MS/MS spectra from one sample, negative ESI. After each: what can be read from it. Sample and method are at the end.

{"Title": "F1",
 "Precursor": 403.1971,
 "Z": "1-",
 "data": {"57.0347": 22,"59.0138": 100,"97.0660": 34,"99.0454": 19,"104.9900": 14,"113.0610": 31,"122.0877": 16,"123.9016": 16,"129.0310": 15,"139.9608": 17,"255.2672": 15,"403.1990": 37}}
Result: Composition C19H31O9-; not identified further. (p = 1.00). RT = 12.3 min Collision energy 30.
Annotated peaks: 403.1990 precursor | 113.0610 C6H9O2- | 99.0454 C5H7O2- | 97.0660 C6H9O- | 59.0138 C2H3O2- | 57.0347 C3H5O-

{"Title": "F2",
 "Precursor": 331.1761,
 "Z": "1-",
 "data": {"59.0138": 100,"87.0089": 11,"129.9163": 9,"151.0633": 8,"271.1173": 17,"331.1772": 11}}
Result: Composition C16H27O7-; not identified further. (p = 0.98). RT = 12.3 min Collision energy 30.
Annotated peaks: 331.1772 precursor | 87.0089 C3H3O3- | 59.0138 C2H3O2-

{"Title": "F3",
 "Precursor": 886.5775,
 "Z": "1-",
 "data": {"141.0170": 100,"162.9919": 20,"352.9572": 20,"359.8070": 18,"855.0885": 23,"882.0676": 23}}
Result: No annotation. RT = 12.3 min Collision energy 30.

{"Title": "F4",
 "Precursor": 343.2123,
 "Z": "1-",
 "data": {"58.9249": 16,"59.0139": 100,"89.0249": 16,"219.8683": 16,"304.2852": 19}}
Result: Composition C18H31O6-; not identified further. (p = 0.98). RT = 12.3 min Collision energy 30.
Annotated peaks: 89.0249 C3H5O3- | 59.0139 C2H3O2-

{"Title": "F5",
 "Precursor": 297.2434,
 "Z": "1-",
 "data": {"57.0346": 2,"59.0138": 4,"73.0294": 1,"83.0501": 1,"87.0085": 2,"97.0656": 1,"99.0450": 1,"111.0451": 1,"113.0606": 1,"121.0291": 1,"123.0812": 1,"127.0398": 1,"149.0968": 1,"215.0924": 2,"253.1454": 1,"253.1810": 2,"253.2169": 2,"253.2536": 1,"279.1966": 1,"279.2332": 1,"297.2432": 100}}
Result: Likely formula C18H34O3 ([M-H]-, ion C18H33O3-). (p = 0.80). RT = 12.3 min Collision energy 30.
Annotated peaks: 297.2432 precursor | 279.2332 C18H31O2- | 253.2536 C17H33O- | 253.2169 C16H29O2- | 253.1810 C15H25O3- | 149.0968 C10H13O- | 127.0398 C6H7O3- | 123.0812 C8H11O- | 113.0606 C6H9O2- | 111.0451 C6H7O2- | 99.0450 C5H7O2- | 97.0656 C6H9O- | 87.0085 C3H3O3- | 83.0501 C5H7O- | 73.0294 C3H5O2- | 59.0138 C2H3O2- | 57.0346 C3H5O-

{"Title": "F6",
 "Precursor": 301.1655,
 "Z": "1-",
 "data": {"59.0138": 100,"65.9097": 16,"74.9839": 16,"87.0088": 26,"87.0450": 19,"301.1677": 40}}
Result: Composition C15H25O6-; not identified further. (p = 0.98). RT = 12.3 min Collision energy 30.
Annotated peaks: 301.1677 precursor | 87.0450 C4H7O2- | 87.0088 C3H3O3- | 59.0138 C2H3O2-

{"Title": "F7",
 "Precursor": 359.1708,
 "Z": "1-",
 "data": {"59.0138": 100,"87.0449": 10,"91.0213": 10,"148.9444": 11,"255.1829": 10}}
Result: Composition C17H27O8-; not identified further. (p = 0.94). RT = 12.3 min Collision energy 30.
Annotated peaks: 87.0449 C4H7O2- | 59.0138 C2H3O2-

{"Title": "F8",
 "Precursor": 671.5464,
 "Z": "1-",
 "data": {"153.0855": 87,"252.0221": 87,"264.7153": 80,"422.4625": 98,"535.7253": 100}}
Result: Not annotated. RT = 12.3 min Collision energy 30.

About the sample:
Instrument: Thermo Orbitrap ID-X Tribrid
This injection: method: negative mode lipidomics, C18; run type: pooled QC; chromatography: Reversed phase; Thermo Accucore Vanquish C18+ UHPLC (100 x 2.1mm, 1.5um); material: Worms
Study: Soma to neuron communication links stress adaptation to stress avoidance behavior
